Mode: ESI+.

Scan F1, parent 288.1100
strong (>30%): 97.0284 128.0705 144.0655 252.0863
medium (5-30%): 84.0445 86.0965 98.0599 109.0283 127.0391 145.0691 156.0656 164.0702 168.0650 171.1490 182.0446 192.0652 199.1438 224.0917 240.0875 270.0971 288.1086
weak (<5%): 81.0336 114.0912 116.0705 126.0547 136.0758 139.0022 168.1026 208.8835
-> Composition C12H18NO7+; not identified further. Retention 121 s.
Annotated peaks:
84.0445: C4H6NO+
86.0965: C5H12N+
97.0284: C5H5O2+ (loss of C7H13NO5)
98.0599: C5H8NO+ (loss of C7H10O6)
109.0283: C6H5O2+ (loss of C6H13NO5)
127.0391: C6H7O3+ (loss of C6H11NO4)
128.0705: C6H10NO2+ (loss of C6H8O5)
144.0655: C6H10NO3+ (loss of C6H8O4)
156.0656: C7H10NO3+ (loss of C5H8O4)
164.0702: C9H10NO2+ (loss of C3H8O5)
168.0650: C8H10NO3+ (loss of C4H8O4)
182.0446: C8H8NO4+ (loss of C4H10O3)
192.0652: C10H10NO3+ (loss of C2H8O4)
224.0917: C11H14NO4+ (loss of CH2O2 + H2O)
240.0875: C11H14NO5+ (loss of CH4O2)
252.0863: C12H14NO5+ (loss of 2 H2O)
270.0971: C12H16NO6+ (loss of H2O)
288.1086: precursor

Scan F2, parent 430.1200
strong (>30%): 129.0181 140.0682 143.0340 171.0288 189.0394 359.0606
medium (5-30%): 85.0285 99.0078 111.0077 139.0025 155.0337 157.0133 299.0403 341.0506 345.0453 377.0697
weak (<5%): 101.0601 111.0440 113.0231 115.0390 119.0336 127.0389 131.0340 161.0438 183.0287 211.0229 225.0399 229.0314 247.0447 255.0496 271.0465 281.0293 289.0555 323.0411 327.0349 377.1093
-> Ion C14H24NO14+, likely [M+NH4]+ of C14H20O14; structure open. Retention 123 s.
Annotated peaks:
85.0285: C4H5O2+
99.0078: C4H3O3+
111.0077: C5H3O3+
127.0389: C6H7O3+
129.0181: C5H5O4+
143.0340: C6H7O4+
155.0337: C7H7O4+
157.0133: C6H5O5+
171.0288: C7H7O5+
189.0394: C7H9O6+
225.0399: C10H9O6+
255.0496: C11H11O7+ (loss of C3H13NO7)
299.0403: C12H11O9+ (loss of C2H13NO5)
341.0506: C14H13O10+ (loss of H11NO4)
345.0453: C13H13O11+ (loss of CH11NO3)
359.0606: C14H15O11+ (loss of H9NO3)
377.0697: C14H17O12+ (loss of 2 H2O + NH3)

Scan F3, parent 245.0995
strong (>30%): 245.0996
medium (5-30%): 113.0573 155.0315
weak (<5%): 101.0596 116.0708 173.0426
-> Ion C9H18NaO6+, likely [M+Na]+ of C9H18O6; structure open. Retention 126 s.
Annotated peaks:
101.0596: C5H9O2+ (loss of C4H9NaO4)
113.0573: C4H10NaO2+ (loss of C5H8O4)
155.0315: C5H8NaO4+ (loss of C4H10O2)
173.0426: C5H10NaO5+ (loss of C4H8O)
245.0996: precursor

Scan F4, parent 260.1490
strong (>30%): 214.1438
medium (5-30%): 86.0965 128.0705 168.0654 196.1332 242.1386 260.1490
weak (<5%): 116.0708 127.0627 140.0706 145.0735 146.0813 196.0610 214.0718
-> Ion C12H22NO5+, likely [M+H]+ of C12H21NO5; structure open. Retention 126 s.
Annotated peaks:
86.0965: C5H12N+ (loss of C7H10O5)
128.0705: C6H10NO2+ (loss of C6H12O3)
196.1332: C11H18NO2+ (loss of CH2O2 + H2O)
214.1438: C11H20NO3+ (loss of CH2O2)
242.1386: C12H20NO4+ (loss of H2O)
260.1490: precursor

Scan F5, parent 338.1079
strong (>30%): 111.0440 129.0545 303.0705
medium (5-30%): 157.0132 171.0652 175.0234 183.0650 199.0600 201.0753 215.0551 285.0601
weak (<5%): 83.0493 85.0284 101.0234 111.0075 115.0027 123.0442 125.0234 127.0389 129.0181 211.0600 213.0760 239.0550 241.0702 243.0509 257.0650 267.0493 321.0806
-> Composition C12H20NO10+; not identified further. Retention 121 s.
Annotated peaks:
83.0493: C5H7O+
111.0440: C6H7O2+
129.0181: C5H5O4+
129.0545: C6H9O3+
157.0132: C6H5O5+ (loss of C6H15NO5)
171.0652: C8H11O4+ (loss of C4H9NO6)
175.0234: C6H7O6+ (loss of C6H13NO4)
183.0650: C9H11O4+ (loss of C3H9NO6)
199.0600: C9H11O5+ (loss of C3H9NO5)
201.0753: C9H13O5+ (loss of C3H7NO5)
215.0551: C9H11O6+ (loss of C3H9NO4)
257.0650: C11H13O7+ (loss of CH7NO3)
285.0601: C12H13O8+ (loss of 2 H2O + NH3)
303.0705: C12H15O9+ (loss of H2O + NH3)

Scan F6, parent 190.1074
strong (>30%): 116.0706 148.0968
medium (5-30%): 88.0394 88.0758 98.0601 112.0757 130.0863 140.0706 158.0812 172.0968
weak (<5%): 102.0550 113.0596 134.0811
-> Composition C8H16NO4+; not identified further. Retention 128 s.
Annotated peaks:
88.0394: C3H6NO2+ (loss of C5H10O2)
88.0758: C4H10NO+ (loss of C4H6O3)
98.0601: C5H8NO+ (loss of C3H8O3)
102.0550: C4H8NO2+ (loss of C4H8O2)
112.0757: C6H10NO+ (loss of C2H6O3)
116.0706: C5H10NO2+ (loss of C3H6O2)
130.0863: C6H12NO2+ (loss of C2H4O2)
134.0811: C5H12NO3+ (loss of C3H4O)
140.0706: C7H10NO2+ (loss of CH6O2)
148.0968: C6H14NO3+ (loss of C2H2O)
158.0812: C7H12NO3+ (loss of CH4O)
172.0968: C8H14NO3+ (loss of H2O)

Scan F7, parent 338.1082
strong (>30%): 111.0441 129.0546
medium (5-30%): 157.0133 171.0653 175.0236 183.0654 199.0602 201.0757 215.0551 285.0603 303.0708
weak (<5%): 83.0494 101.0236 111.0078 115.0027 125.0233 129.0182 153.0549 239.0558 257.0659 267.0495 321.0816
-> Ion C12H20NO10+, likely [M+NH4]+ of C12H16O10; structure open. Retention 127 s.
Annotated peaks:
83.0494: C5H7O+
111.0441: C6H7O2+
125.0233: C6H5O3+
129.0182: C5H5O4+
129.0546: C6H9O3+
157.0133: C6H5O5+ (loss of C6H15NO5)
171.0653: C8H11O4+ (loss of C4H9NO6)
175.0236: C6H7O6+ (loss of C6H13NO4)
183.0654: C9H11O4+ (loss of C3H9NO6)
199.0602: C9H11O5+ (loss of C3H9NO5)
201.0757: C9H13O5+ (loss of C3H7NO5)
215.0551: C9H11O6+ (loss of C3H9NO4)
285.0603: C12H13O8+ (loss of 2 H2O + NH3)
303.0708: C12H15O9+ (loss of H2O + NH3)

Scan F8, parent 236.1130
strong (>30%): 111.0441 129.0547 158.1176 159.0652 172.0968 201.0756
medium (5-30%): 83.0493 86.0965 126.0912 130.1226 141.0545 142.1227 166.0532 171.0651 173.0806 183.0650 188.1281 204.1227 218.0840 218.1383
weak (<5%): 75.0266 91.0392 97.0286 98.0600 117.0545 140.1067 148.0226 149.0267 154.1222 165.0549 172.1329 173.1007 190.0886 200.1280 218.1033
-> Composition C9H18NO6+; not identified further. Retention 123 s.
Annotated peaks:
83.0493: C5H7O+ (loss of C4H11NO5)
111.0441: C6H7O2+ (loss of C3H11NO4)
117.0545: C5H9O3+ (loss of C4H9NO3)
129.0547: C6H9O3+ (loss of C3H9NO3)
141.0545: C7H9O3+ (loss of C2H9NO3)
158.1176: C8H16NO2+ (loss of CH2O4)
159.0652: C7H11O4+ (loss of C2H7NO2)
171.0651: C8H11O4+ (loss of CH7NO2)
172.0968: C8H14NO3+ (loss of CH2O2 + H2O)
173.0806: C8H13O4+ (loss of CH5NO2)
183.0650: C9H11O4+ (loss of 2 H2O + NH3)
201.0756: C9H13O5+ (loss of H2O + NH3)

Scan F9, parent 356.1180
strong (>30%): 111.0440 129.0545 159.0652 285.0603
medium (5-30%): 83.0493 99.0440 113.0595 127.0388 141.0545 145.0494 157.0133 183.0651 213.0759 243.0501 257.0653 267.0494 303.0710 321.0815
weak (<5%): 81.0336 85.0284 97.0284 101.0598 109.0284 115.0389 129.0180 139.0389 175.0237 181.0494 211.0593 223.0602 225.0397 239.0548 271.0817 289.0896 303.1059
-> Ion C12H22NO11+, likely [M+NH4]+ of C12H18O11; structure open. Retention 124 s.
Annotated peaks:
83.0493: C5H7O+
85.0284: C4H5O2+
99.0440: C5H7O2+
101.0598: C5H9O2+
111.0440: C6H7O2+
113.0595: C6H9O2+
127.0388: C6H7O3+
129.0545: C6H9O3+
141.0545: C7H9O3+
145.0494: C6H9O4+
157.0133: C6H5O5+ (loss of C6H17NO6)
159.0652: C7H11O4+ (loss of C5H11NO7)
183.0651: C9H11O4+ (loss of C3H11NO7)
213.0759: C10H13O5+ (loss of C2H9NO6)
243.0501: C10H11O7+ (loss of C2H11NO4)
257.0653: C11H13O7+ (loss of CH9NO4)
267.0494: C12H11O7+ (loss of H11NO4)
285.0603: C12H13O8+ (loss of H9NO3)
303.0710: C12H15O9+ (loss of 2 H2O + NH3)
321.0815: C12H17O10+ (loss of H2O + NH3)

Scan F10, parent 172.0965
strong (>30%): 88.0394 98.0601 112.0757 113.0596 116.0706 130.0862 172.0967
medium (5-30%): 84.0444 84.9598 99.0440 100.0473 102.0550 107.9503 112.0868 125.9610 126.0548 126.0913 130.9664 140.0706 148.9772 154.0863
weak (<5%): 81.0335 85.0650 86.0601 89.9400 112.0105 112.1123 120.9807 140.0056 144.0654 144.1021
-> Composition C8H14NO3+; not identified further. Retention 124 s.
Annotated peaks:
81.0335: C5H5O+ (loss of C3H9NO2)
84.0444: C4H6NO+ (loss of C4H8O2)
86.0601: C4H8NO+ (loss of C4H6O2)
88.0394: C3H6NO2+ (loss of C5H8O)
98.0601: C5H8NO+ (loss of C3H6O2)
99.0440: C5H7O2+ (loss of C3H7NO)
102.0550: C4H8NO2+ (loss of C4H6O)
112.0757: C6H10NO+ (loss of C2H4O2)
113.0596: C6H9O2+ (loss of C2H5NO)
116.0706: C5H10NO2+ (loss of C3H4O)
126.0548: C6H8NO2+ (loss of C2H6O)
126.0913: C7H12NO+ (loss of CH2O2)
130.0862: C6H12NO2+ (loss of C2H2O)
140.0706: C7H10NO2+ (loss of CH4O)
154.0863: C8H12NO2+ (loss of H2O)
172.0967: precursor

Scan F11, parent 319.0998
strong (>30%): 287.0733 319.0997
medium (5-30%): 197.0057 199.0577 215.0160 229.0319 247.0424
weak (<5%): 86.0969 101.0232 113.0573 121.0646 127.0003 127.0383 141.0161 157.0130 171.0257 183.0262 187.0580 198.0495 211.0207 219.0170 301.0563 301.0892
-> Ion C11H20NaO9+, likely [M+Na]+ of C11H20O9; structure open. Retention 125 s.
Annotated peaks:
141.0161: C4H6NaO4+ (loss of C7H14O5)
187.0580: C6H12NaO5+ (loss of C5H8O4)
199.0577: C7H12NaO5+ (loss of C4H8O4)
215.0160: C6H8NaO7+ (loss of C5H12O2)
229.0319: C7H10NaO7+ (loss of C4H10O2)
247.0424: C7H12NaO8+ (loss of C4H8O)
287.0733: C10H16NaO8+ (loss of CH4O)
301.0892: C11H18NaO8+ (loss of H2O)
319.0997: precursor

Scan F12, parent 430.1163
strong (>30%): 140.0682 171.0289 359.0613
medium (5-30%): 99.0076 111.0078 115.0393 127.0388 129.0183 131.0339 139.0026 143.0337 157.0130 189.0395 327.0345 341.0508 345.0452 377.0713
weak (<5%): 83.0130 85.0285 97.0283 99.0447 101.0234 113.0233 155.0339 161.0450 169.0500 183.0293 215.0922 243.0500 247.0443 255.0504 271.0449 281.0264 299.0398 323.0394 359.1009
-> Ion C14H24NO14+, likely [M+NH4]+ of C14H20O14; structure open. Retention 119 s.
Annotated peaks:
99.0076: C4H3O3+
111.0078: C5H3O3+
115.0393: C5H7O3+
127.0388: C6H7O3+
129.0183: C5H5O4+
131.0339: C5H7O4+
143.0337: C6H7O4+
157.0130: C6H5O5+
171.0289: C7H7O5+
189.0395: C7H9O6+
327.0345: C13H11O10+ (loss of CH13NO4)
341.0508: C14H13O10+ (loss of H11NO4)
345.0452: C13H13O11+ (loss of CH11NO3)
359.0613: C14H15O11+ (loss of H9NO3)
377.0713: C14H17O12+ (loss of 2 H2O + NH3)

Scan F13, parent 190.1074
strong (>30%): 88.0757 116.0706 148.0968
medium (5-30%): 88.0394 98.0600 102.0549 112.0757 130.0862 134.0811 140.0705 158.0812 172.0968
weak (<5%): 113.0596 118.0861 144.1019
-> Composition C8H16NO4+; not identified further. Class: Carboxylic acids and derivatives. Retention 122 s.
Annotated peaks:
88.0394: C3H6NO2+ (loss of C5H10O2)
88.0757: C4H10NO+ (loss of C4H6O3)
98.0600: C5H8NO+ (loss of C3H8O3)
102.0549: C4H8NO2+ (loss of C4H8O2)
112.0757: C6H10NO+ (loss of C2H6O3)
116.0706: C5H10NO2+ (loss of C3H6O2)
130.0862: C6H12NO2+ (loss of C2H4O2)
134.0811: C5H12NO3+ (loss of C3H4O)
140.0705: C7H10NO2+ (loss of CH6O2)
148.0968: C6H14NO3+ (loss of C2H2O)
158.0812: C7H12NO3+ (loss of CH4O)
172.0968: C8H14NO3+ (loss of H2O)

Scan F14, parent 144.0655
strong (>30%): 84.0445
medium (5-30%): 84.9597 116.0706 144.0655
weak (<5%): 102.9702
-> Composition C6H10NO3+; not identified further. Retention 121 s.
Annotated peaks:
84.0445: C4H6NO+ (loss of C2H4O2)
116.0706: C5H10NO2+ (loss of CO)
144.0655: precursor
Possible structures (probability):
Methyl L-pyroglutamate, COC(=O)C1CCC(O)=N1 as [M+H]+, p=19%
Glutamic acid gamma methyl ester, COC(=O)CCC(N)C(=O)O as [M+H-H2O]+, p=5%
methyl glutamate, COC(=O)C(N)CCC(=O)O as [M+H-H2O]+, p=4%
not listed, p=72%

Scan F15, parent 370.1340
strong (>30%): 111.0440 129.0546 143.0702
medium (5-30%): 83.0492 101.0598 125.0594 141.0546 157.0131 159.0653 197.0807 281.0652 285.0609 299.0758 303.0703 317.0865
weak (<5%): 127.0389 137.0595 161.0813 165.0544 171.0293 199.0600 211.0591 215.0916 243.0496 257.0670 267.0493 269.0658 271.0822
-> Ion C13H24NO11+, likely [M+NH4]+ of C13H20O11; structure open. Retention 124 s.
Annotated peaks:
83.0492: C5H7O+
101.0598: C5H9O2+
111.0440: C6H7O2+
125.0594: C7H9O2+
129.0546: C6H9O3+
141.0546: C7H9O3+
143.0702: C7H11O3+
157.0131: C6H5O5+
159.0653: C7H11O4+
197.0807: C10H13O4+ (loss of C3H11NO7)
257.0670: C11H13O7+ (loss of C2H11NO4)
281.0652: C13H13O7+ (loss of H11NO4)
285.0609: C12H13O8+ (loss of CH11NO3)
299.0758: C13H15O8+ (loss of H9NO3)
303.0703: C12H15O9+ (loss of CH9NO2)
317.0865: C13H17O9+ (loss of 2 H2O + NH3)

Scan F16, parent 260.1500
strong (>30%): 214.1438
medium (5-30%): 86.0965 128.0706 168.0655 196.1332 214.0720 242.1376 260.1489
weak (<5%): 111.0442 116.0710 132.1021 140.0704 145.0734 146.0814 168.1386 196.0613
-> Ion C12H22NO5+, likely [M+H]+ of C12H21NO5; structure open. Class: Carboxylic acids and derivatives. Retention 120 s.
Annotated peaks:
86.0965: C5H12N+ (loss of C7H10O5)
128.0706: C6H10NO2+ (loss of C6H12O3)
196.1332: C11H18NO2+ (loss of CH2O2 + H2O)
214.1438: C11H20NO3+ (loss of CH2O2)
242.1376: C12H20NO4+ (loss of H2O)
260.1489: precursor

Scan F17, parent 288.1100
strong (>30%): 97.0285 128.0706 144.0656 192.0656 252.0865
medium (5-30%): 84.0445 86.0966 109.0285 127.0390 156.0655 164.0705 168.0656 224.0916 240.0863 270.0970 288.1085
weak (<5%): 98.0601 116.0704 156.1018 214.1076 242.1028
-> Composition C12H18NO7+; not identified further. Retention 128 s.
Annotated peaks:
84.0445: C4H6NO+
86.0966: C5H12N+
97.0285: C5H5O2+ (loss of C7H13NO5)
98.0601: C5H8NO+ (loss of C7H10O6)
109.0285: C6H5O2+ (loss of C6H13NO5)
127.0390: C6H7O3+ (loss of C6H11NO4)
128.0706: C6H10NO2+ (loss of C6H8O5)
144.0656: C6H10NO3+ (loss of C6H8O4)
156.0655: C7H10NO3+ (loss of C5H8O4)
164.0705: C9H10NO2+ (loss of C3H8O5)
168.0656: C8H10NO3+ (loss of C4H8O4)
192.0656: C10H10NO3+ (loss of C2H8O4)
214.1076: C10H16NO4+ (loss of C2H2O3)
224.0916: C11H14NO4+ (loss of CH2O2 + H2O)
240.0863: C11H14NO5+ (loss of CH4O2)
252.0865: C12H14NO5+ (loss of 2 H2O)
270.0970: C12H16NO6+ (loss of H2O)
288.1085: precursor

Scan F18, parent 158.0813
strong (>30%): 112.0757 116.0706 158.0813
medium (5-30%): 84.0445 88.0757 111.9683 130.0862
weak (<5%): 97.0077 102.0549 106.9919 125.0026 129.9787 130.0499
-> Composition C7H12NO3+; not identified further. Retention 122 s.
Annotated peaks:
84.0445: C4H6NO+ (loss of C3H6O2)
88.0757: C4H10NO+ (loss of C3H2O2)
112.0757: C6H10NO+ (loss of CH2O2)
116.0706: C5H10NO2+ (loss of C2H2O)
130.0862: C6H12NO2+ (loss of CO)
158.0813: precursor

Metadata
Sample origin: Serratia plymuthica
Acquired on: Q-Exactive
Preparation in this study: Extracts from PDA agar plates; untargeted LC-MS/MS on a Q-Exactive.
Medium: PDA agar
Treatment: monoculture
Data set: Fusarium - Serratia Interaction
Tags: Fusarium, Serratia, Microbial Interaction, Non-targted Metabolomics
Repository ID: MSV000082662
